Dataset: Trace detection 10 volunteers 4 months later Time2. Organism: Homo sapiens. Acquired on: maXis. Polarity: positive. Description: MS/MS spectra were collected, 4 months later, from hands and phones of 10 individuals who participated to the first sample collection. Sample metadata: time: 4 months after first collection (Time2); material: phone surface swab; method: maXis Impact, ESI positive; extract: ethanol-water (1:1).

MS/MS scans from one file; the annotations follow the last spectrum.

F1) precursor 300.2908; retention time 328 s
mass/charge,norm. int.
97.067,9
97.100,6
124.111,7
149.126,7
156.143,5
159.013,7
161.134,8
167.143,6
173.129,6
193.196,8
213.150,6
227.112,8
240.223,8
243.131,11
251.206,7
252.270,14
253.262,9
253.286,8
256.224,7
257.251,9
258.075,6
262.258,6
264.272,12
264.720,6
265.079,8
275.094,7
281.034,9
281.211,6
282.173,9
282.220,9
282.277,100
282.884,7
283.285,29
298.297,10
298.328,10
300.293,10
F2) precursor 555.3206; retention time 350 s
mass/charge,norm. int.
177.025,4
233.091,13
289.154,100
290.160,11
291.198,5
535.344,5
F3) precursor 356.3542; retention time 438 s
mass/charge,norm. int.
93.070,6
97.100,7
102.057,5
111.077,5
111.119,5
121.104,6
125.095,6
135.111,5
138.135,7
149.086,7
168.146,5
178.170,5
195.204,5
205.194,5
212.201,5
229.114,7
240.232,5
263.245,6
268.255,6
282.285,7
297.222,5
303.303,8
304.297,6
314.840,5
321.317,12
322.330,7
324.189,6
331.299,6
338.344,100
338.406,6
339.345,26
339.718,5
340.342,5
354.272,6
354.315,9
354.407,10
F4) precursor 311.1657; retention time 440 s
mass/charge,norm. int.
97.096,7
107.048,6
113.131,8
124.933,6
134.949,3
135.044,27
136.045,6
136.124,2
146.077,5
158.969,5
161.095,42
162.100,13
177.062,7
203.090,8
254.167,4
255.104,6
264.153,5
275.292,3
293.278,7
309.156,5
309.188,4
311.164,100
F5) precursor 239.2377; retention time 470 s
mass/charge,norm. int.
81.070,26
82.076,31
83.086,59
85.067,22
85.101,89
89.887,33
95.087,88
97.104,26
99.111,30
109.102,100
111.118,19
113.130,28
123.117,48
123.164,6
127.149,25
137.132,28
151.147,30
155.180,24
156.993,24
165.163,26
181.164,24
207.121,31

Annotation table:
F1 (300.2908): Composition C18H38NO2+; not identified further.
F2 (555.3206): Composition C24H54NaO8P2+; not identified further. Likely class: Organic phosphoric acids and derivatives.
F3 (356.3542): Composition C22H46NO2+; not identified further.
F4 (311.1657): [M+H]+ of C20H22O3: Avobenzone, COc1ccc(C(=O)CC(=O)c2ccc(C(C)(C)C)cc2)cc1, or an isomer much like it. Likely class: Linear 1,3-diarylpropanoids.
Candidates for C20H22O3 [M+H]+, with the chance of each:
- Avobenzone, COc1ccc(C(=O)CC(=O)c2ccc(C(C)(C)C)cc2)cc1 (0.44)
- 1-(4-tert-butylphenyl)-3-(3-methoxyphenyl)propane-1,3-dione, COc1cccc(C(=O)CC(=O)c2ccc(C(C)(C)C)cc2)c1 (0.12)
- other (0.44)
F5 (239.2377): Composition C16H31O+; not identified further. Likely class: Fatty Acyls.
